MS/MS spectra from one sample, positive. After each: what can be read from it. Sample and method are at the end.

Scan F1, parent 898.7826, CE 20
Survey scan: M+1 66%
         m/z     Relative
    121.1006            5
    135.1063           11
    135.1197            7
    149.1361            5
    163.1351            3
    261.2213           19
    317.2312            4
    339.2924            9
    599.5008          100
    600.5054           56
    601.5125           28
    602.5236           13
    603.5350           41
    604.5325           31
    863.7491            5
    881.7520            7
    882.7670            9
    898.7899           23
Composition C57H104NO6+; not identified further. Likely class: Glycerolipids. RT 496 s.
Fragment ions: 898.7899 precursor | 881.7520 C57H101O6+ loss of NH3 | 863.7491 C57H99O5+ loss of H2O + NH3 | 604.5325 C38H70NO4+ | 603.5350 C39H71O4+ | 601.5125 C39H69O4+ | 600.5054 C38H66NO4+ | 599.5008 C39H67O4+ | 261.2213 C18H29O+

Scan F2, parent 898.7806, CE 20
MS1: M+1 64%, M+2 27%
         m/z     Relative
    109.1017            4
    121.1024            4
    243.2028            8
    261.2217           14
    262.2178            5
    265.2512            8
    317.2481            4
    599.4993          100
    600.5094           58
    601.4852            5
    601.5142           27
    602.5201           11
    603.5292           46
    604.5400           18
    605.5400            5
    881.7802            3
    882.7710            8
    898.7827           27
Level 3: TG 54:5 | C57H100O6 | [M+NH4]+. RT 497 s.
Fragment ions: 898.7827 precursor | 603.5292 C39H71O4+ | 601.4852 C38H65O5+ | 599.4993 C39H67O4+ | 317.2481 C21H33O2+ | 265.2512 C18H33O+ | 262.2178 C17H28NO+ | 261.2217 C18H29O+

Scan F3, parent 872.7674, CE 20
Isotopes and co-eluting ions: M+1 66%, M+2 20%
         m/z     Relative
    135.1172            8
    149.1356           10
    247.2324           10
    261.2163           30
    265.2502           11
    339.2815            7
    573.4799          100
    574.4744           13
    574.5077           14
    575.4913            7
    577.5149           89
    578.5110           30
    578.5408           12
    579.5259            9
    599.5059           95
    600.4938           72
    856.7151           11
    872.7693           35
Composition C55H102NO6+; not identified further. Likely class: Glycerolipids. RT 497 s.
Fragment ions: 872.7693 precursor | 600.4938 C38H66NO4+ | 599.5059 C39H67O4+ | 578.5110 C36H68NO4+ | 577.5149 C37H69O4+ | 574.5077 C33H68NO6+ | 265.2502 C18H33O+ | 135.1172 C10H15+

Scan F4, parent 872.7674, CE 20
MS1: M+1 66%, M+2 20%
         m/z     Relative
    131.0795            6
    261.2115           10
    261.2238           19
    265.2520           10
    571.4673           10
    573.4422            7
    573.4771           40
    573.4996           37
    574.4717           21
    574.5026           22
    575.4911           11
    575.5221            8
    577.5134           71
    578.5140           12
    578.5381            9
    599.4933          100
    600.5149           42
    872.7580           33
Composition C55H102NO6+; not identified further. Likely class: Glycerolipids. RT 497 s.
Fragment ions: 600.5149 C35H70NO6+ | 577.5134 C37H69O4+ | 575.5221 C34H71O6+ | 574.5026 C33H68NO6+ | 571.4673 C37H63O4+ | 265.2520 C18H33O+ | 261.2238 C18H29O+

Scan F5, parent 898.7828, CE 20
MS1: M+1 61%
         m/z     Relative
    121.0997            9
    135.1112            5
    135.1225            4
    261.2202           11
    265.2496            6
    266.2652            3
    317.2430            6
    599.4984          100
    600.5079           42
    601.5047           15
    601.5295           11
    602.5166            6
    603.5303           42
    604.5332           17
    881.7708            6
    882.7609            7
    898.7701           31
Level 3: TG 54:5 | C57H100O6 | [M+NH4]+. RT 498 s.
Fragment ions: 882.7609 C56H100NO6+ loss of CH4 | 603.5303 C39H71O4+ | 602.5166 C38H68NO4+ | 599.4984 C39H67O4+ | 261.2202 C18H29O+

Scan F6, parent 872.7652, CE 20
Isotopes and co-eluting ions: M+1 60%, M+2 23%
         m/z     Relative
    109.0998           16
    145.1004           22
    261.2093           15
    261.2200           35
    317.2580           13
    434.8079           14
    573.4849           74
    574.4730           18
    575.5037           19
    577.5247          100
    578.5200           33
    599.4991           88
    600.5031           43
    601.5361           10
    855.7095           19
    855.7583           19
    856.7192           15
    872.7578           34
Composition C55H102NO6+; not identified further. Likely class: Glycerolipids. RT 498 s.
Fragment ions: 601.5361 C36H73O6+ | 599.4991 C39H67O4+ | 578.5200 C36H68NO4+ | 577.5247 C37H69O4+ | 575.5037 C37H67O4+ | 573.4849 C37H65O4+ | 261.2200 C18H29O+ | 145.1004 C11H13+ | 109.0998 C8H13+

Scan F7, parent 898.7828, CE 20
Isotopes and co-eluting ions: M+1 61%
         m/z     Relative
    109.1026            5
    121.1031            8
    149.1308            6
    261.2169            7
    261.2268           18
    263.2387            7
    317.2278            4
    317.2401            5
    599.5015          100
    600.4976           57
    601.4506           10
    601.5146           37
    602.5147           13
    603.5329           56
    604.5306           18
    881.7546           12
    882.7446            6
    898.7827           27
Composition C57H104NO6+; not identified further. Likely class: Glycerolipids. RT 498 s.
Fragment ions: 898.7827 precursor | 882.7446 C56H100NO6+ loss of CH4 | 881.7546 C57H101O6+ loss of NH3 | 604.5306 C38H70NO4+ | 603.5329 C39H71O4+ | 602.5147 C38H68NO4+ | 601.5146 C39H69O4+ | 601.4506 C37H61O6+ | 600.4976 C38H66NO4+ | 599.5015 C39H67O4+ | 317.2278 C24H29+ | 263.2387 C18H31O+ | 149.1308 C11H17+ | 109.1026 C8H13+

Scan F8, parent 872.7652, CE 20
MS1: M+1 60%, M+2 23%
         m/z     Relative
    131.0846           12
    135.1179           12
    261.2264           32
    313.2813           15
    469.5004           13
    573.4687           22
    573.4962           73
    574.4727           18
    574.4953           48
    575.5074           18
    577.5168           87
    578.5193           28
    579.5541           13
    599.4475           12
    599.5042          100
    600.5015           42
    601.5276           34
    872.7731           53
Composition C55H102NO6+; not identified further. Likely class: Glycerolipids. RT 498 s.
Fragment ions: 872.7731 precursor | 600.5015 C38H66NO4+ | 599.5042 C39H67O4+ | 579.5541 C41H71O+ | 577.5168 C37H69O4+ | 575.5074 C37H67O4+ | 469.5004 C31H65O2+ | 135.1179 C10H15+ | 131.0846 C10H11+

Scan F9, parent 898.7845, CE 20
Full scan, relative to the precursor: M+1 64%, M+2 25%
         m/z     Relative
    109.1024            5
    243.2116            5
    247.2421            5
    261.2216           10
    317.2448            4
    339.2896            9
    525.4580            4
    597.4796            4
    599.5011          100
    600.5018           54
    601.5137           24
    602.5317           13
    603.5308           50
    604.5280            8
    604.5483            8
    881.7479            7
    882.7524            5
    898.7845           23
Composition C57H104NO6+; not identified further. Likely class: Glycerolipids. RT 499 s.
Fragment ions: 898.7845 precursor | 882.7524 C56H100NO6+ loss of CH4 | 604.5483 C35H74NO6+ | 604.5280 C38H70NO4+ | 603.5308 C39H71O4+ | 602.5317 C35H72NO6+ | 601.5137 C39H69O4+ | 600.5018 C38H66NO4+ | 599.5011 C39H67O4+ | 339.2896 C21H39O3+ | 261.2216 C18H29O+ | 247.2421 C18H31+ | 243.2116 C18H27+ | 109.1024 C8H13+

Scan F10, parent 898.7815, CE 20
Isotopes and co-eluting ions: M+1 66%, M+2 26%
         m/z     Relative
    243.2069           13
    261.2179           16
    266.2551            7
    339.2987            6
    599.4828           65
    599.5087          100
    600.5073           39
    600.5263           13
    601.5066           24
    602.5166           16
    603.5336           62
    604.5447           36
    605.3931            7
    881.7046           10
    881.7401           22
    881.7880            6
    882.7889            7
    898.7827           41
Composition C57H104NO6+; not identified further. Likely class: Glycerolipids. RT 500 s.
Fragment ions: 898.7827 precursor | 603.5336 C39H71O4+ | 602.5166 C38H68NO4+ | 600.5263 C35H70NO6+ | 599.5087 C39H67O4+

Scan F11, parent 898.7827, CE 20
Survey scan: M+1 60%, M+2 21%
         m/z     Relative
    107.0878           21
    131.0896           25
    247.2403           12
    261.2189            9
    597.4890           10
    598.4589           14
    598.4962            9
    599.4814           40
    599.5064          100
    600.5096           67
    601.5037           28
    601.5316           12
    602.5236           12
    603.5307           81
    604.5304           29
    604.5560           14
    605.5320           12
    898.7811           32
Composition C57H104NO6+; not identified further. Likely class: Glycerolipids. RT 500 s.
Fragment ions: 898.7811 precursor | 604.5560 C35H74NO6+ | 604.5304 C38H70NO4+ | 603.5307 C39H71O4+ | 599.5064 C39H67O4+ | 597.4890 C39H65O4+ | 261.2189 C18H29O+ | 247.2403 C18H31+

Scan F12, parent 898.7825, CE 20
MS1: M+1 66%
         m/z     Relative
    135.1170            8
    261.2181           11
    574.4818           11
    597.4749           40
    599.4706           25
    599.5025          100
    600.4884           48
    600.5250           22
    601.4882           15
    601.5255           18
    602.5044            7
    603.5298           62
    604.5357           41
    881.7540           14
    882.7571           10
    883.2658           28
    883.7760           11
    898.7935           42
Composition C57H104NO6+; not identified further. RT 501 s.
Fragment ions: 898.7935 precursor | 882.7571 C56H100NO6+ loss of CH4 | 881.7540 C57H101O6+ loss of NH3 | 604.5357 C38H70NO4+ | 603.5298 C39H71O4+ | 601.4882 C38H65O5+ | 600.5250 C35H70NO6+ | 599.5025 C39H67O4+ | 599.4706 C38H63O5+ | 574.4818 C36H64NO4+ | 135.1170 C10H15+

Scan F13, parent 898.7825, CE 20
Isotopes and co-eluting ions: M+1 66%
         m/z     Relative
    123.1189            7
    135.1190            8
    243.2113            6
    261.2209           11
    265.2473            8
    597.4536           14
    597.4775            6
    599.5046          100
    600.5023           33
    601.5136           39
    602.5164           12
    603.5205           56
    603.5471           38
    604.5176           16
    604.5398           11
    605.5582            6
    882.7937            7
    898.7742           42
Composition C57H104NO6+; not identified further. RT 501 s.
Fragment ions: 601.5136 C39H69O4+ | 600.5023 C38H66NO4+ | 599.5046 C39H67O4+ | 261.2209 C18H29O+ | 243.2113 C18H27+

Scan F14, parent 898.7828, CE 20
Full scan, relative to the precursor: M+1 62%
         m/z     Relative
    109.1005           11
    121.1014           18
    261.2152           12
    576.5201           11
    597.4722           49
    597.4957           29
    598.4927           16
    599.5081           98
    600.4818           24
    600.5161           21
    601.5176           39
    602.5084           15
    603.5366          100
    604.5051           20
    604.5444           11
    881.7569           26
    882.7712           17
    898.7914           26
Composition C57H104NO6+; not identified further. Likely class: Glycerolipids. RT 501 s.
Fragment ions: 898.7914 precursor | 881.7569 C57H101O6+ loss of NH3 | 603.5366 C39H71O4+ | 602.5084 C38H68NO4+ | 601.5176 C39H69O4+ | 600.5161 C35H70NO6+ | 599.5081 C39H67O4+ | 576.5201 C33H70NO6+ | 109.1005 C8H13+

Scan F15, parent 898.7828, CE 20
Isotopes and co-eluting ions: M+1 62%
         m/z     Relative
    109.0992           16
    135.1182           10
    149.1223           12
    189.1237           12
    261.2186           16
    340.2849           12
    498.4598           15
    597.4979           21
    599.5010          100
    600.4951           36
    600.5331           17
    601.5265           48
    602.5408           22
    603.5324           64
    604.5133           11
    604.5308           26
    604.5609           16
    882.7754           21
Composition C57H104NO6+; not identified further. Likely class: Glycerolipids. RT 501 s.
Fragment ions: 604.5609 C39H74NO3+ | 604.5308 C38H70NO4+ | 603.5324 C39H71O4+ | 602.5408 C35H72NO6+ | 600.5331 C39H70NO3+ | 600.4951 C38H66NO4+ | 599.5010 C39H67O4+ | 340.2849 C20H38NO3+ | 261.2186 C18H29O+ | 135.1182 C10H15+

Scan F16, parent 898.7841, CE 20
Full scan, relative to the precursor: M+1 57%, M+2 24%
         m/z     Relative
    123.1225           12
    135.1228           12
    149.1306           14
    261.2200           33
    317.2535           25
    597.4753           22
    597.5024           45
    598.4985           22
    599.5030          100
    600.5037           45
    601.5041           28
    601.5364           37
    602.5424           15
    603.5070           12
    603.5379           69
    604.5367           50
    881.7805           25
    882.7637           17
Composition C57H104NO6+; not identified further. Likely class: Glycerolipids. RT 502 s.
Fragment ions: 604.5367 C38H70NO4+ | 603.5379 C39H71O4+ | 601.5364 C36H73O6+ | 599.5030 C39H67O4+ | 598.4985 C35H68NO6+ | 597.5024 C36H69O6+ | 261.2200 C18H29O+

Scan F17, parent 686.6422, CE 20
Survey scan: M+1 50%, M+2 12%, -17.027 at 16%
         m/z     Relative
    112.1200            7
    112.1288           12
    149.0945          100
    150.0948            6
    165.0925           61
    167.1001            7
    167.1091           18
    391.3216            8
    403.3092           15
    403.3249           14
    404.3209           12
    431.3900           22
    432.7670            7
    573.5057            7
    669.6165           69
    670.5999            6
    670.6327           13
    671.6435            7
Ion C45H84NO3+, likely [M+NH4]+ of C45H80O3; structure open. RT 511 s.
Fragment ions: 669.6165 C45H81O3+ loss of NH3 | 431.3900 C29H51O2+ | 403.3249 C26H43O3+ | 391.3216 C25H43O3+ | 165.0925 C10H13O2+ | 149.0945 C10H13O+
Possible structures for C45H80O3 [M+NH4]+ (probability): 0.11 CCCCCCCCCCCCCCCC(=O)Oc1c(C)c(C)c2c(c1C)CCC(C)(CCCC(C)CCCC(C)CCCC(C)C)O2 | 0.11 CCCCCCCCCCCCCCCCC1(C)CCc2c(C)c(OC(=O)CCCCCCCCCCCCCCC)c(C)c(C)c2O1 | 0.78 not listed

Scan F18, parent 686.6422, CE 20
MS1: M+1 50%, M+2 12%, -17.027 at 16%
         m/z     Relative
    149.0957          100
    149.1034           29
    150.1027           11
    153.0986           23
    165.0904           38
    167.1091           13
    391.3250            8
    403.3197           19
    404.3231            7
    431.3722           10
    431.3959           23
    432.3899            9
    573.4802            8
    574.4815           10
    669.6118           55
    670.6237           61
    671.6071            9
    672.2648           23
Composition C45H84NO3+; not identified further. RT 511 s.
Fragment ions: 669.6118 C45H81O3+ loss of NH3 | 403.3197 C26H43O3+ | 391.3250 C25H43O3+ | 165.0904 C10H13O2+ | 149.0957 C10H13O+

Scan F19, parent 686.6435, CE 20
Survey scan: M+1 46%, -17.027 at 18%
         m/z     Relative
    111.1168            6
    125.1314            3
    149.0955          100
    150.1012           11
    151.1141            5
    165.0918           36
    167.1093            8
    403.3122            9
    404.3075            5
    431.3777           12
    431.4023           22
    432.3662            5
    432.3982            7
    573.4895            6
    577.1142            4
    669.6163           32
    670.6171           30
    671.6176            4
Composition C45H84NO3+; not identified further. RT 512 s.
Fragment ions: 670.6171 C44H80NO3+ loss of CH4 | 669.6163 C45H81O3+ loss of NH3 | 165.0918 C10H13O2+ | 149.0955 C10H13O+ | 111.1168 C8H15+

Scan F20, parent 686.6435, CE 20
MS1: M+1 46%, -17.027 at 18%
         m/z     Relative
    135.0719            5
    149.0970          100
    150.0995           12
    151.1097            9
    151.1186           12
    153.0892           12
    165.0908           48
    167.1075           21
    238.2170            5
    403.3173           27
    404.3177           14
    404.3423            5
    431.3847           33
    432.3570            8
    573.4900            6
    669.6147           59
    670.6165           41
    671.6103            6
Composition C45H84NO3+; not identified further. RT 512 s.
Fragment ions: 670.6165 C44H80NO3+ loss of CH4 | 669.6147 C45H81O3+ loss of NH3 | 431.3847 C29H51O2+ | 404.3177 C25H42NO3+ | 403.3173 C26H43O3+ | 238.2170 C15H28NO+ | 167.1075 C10H15O2+ | 165.0908 C10H13O2+ | 153.0892 C9H13O2+ | 149.0970 C10H13O+

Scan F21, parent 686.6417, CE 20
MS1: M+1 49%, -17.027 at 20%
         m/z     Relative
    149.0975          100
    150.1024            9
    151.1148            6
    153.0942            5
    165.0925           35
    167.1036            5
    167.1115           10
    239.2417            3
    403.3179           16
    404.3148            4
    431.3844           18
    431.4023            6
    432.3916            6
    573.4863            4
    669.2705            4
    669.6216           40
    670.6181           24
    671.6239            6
Composition C45H84NO3+; not identified further. RT 512 s.
Fragment ions: 670.6181 C44H80NO3+ loss of CH4 | 669.6216 C45H81O3+ loss of NH3 | 431.3844 C29H51O2+ | 403.3179 C26H43O3+ | 165.0925 C10H13O2+ | 149.0975 C10H13O+

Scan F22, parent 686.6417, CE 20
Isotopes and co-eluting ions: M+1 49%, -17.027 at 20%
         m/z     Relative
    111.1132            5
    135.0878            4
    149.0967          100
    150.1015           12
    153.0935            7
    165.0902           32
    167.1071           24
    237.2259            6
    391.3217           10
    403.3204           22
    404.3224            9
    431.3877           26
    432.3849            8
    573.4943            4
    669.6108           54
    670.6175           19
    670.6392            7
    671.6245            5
Ion C45H84NO3+, likely [M+NH4]+ of C45H80O3; structure open. RT 512 s.
Fragment ions: 670.6175 C44H80NO3+ loss of CH4 | 669.6108 C45H81O3+ loss of NH3 | 432.3849 C28H50NO2+ | 431.3877 C29H51O2+ | 403.3204 C26H43O3+ | 391.3217 C25H43O3+ | 167.1071 C10H15O2+ | 165.0902 C10H13O2+ | 149.0967 C10H13O+
Possible structures for C45H80O3 [M+NH4]+ (probability): 0.11 CCCCCCCCCCCCCCCC(=O)Oc1c(C)c(C)c2c(c1C)CCC(C)(CCCC(C)CCCC(C)CCCC(C)C)O2 | 0.11 CCCCCCCCCCCCCCCCC1(C)CCc2c(C)c(OC(=O)CCCCCCCCCCCCCCC)c(C)c(C)c2O1 | 0.78 not listed

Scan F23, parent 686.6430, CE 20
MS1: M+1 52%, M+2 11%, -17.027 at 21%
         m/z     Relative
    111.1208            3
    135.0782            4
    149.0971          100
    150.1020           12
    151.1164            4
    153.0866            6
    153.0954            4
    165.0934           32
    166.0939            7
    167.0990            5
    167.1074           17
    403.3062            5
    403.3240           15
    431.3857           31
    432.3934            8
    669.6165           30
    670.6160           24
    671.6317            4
Composition C45H84NO3+; not identified further. RT 513 s.
Fragment ions: 670.6160 C44H80NO3+ loss of CH4 | 669.6165 C45H81O3+ loss of NH3 | 431.3857 C29H51O2+ | 403.3240 C26H43O3+ | 167.1074 C10H15O2+ | 149.0971 C10H13O+

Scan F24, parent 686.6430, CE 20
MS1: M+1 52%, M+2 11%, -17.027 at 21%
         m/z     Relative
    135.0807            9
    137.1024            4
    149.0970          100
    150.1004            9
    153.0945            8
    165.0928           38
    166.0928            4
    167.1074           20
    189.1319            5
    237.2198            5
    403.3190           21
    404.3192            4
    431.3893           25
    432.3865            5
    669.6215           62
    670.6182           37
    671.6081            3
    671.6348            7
Composition C45H84NO3+; not identified further. RT 513 s.
Fragment ions: 670.6182 C44H80NO3+ loss of CH4 | 669.6215 C45H81O3+ loss of NH3 | 432.3865 C28H50NO2+ | 431.3893 C29H51O2+ | 404.3192 C25H42NO3+ | 403.3190 C26H43O3+ | 237.2198 C16H29O+ | 167.1074 C10H15O2+ | 165.0928 C10H13O2+ | 149.0970 C10H13O+ | 135.0807 C9H11O+

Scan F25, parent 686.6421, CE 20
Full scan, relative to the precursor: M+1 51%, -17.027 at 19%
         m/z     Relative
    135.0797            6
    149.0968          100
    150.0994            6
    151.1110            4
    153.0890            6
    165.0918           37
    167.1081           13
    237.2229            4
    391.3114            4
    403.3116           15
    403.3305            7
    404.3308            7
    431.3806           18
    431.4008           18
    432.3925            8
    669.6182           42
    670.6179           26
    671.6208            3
Composition C45H84NO3+; not identified further. RT 513 s.
Fragment ions: 670.6179 C44H80NO3+ loss of CH4 | 669.6182 C45H81O3+ loss of NH3 | 237.2229 C16H29O+ | 167.1081 C10H15O2+ | 165.0918 C10H13O2+ | 149.0968 C10H13O+ | 135.0797 C9H11O+

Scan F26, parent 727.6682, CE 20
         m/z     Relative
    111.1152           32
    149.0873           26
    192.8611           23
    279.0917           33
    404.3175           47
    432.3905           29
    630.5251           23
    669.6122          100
Composition C47H87N2O3+; not identified further. Another ion of the same compound would help confirm this. RT 514 s.
Fragment ions: 669.6122 C45H81O3+ loss of C2H6N2 | 404.3175 C25H42NO3+ | 111.1152 C8H15+

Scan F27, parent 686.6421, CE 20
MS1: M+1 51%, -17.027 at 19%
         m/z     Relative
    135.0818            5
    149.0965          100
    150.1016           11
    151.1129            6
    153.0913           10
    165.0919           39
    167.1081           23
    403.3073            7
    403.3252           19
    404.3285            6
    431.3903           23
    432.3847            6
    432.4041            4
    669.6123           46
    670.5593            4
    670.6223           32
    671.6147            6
Ion C45H84NO3+, likely [M+NH4]+ of C45H80O3; structure open. RT 514 s.
Fragment ions: 669.6123 C45H81O3+ loss of NH3 | 432.3847 C28H50NO2+ | 431.3903 C29H51O2+ | 403.3252 C26H43O3+ | 167.1081 C10H15O2+ | 165.0919 C10H13O2+ | 153.0913 C9H13O2+ | 151.1129 C10H15O+ | 149.0965 C10H13O+ | 135.0818 C9H11O+
Possible structures for C45H80O3 [M+NH4]+ (probability): 0.11 CCCCCCCCCCCCCCCC(=O)Oc1c(C)c(C)c2c(c1C)CCC(C)(CCCC(C)CCCC(C)CCCC(C)C)O2 | 0.11 CCCCCCCCCCCCCCCCC1(C)CCc2c(C)c(OC(=O)CCCCCCCCCCCCCCC)c(C)c(C)c2O1 | 0.78 not listed

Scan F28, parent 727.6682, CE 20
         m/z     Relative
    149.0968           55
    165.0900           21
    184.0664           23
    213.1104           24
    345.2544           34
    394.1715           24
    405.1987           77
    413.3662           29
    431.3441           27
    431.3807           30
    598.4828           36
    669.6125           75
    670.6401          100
Composition C47H87N2O3+; not identified further. Another ion of the same compound would help confirm this. RT 514 s.
Fragment ions: 669.6125 C45H81O3+ loss of C2H6N2 | 165.0900 C10H13O2+ | 149.0968 C10H13O+

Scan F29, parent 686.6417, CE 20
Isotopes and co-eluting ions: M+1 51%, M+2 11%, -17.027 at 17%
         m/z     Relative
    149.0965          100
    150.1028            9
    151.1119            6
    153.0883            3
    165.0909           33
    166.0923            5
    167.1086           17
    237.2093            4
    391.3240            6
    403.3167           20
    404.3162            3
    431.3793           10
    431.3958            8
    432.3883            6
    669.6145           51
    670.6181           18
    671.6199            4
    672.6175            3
Ion C45H84NO3+, likely [M+NH4]+ of C45H80O3; structure open. RT 514 s.
Fragment ions: 669.6145 C45H81O3+ loss of NH3 | 432.3883 C28H50NO2+ | 403.3167 C26H43O3+ | 391.3240 C25H43O3+ | 167.1086 C10H15O2+ | 165.0909 C10H13O2+ | 151.1119 C10H15O+ | 149.0965 C10H13O+
Possible structures for C45H80O3 [M+NH4]+ (probability): 0.11 CCCCCCCCCCCCCCCC(=O)Oc1c(C)c(C)c2c(c1C)CCC(C)(CCCC(C)CCCC(C)CCCC(C)C)O2 | 0.11 CCCCCCCCCCCCCCCCC1(C)CCc2c(C)c(OC(=O)CCCCCCCCCCCCCCC)c(C)c(C)c2O1 | 0.78 not listed

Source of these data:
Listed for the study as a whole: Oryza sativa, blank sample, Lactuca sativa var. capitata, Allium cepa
Mass spectrometer: Waters Xevo G2 Q-Tof
Sample metadata: organism: Eutrema japonicum; tissue: leaf, stem
Study: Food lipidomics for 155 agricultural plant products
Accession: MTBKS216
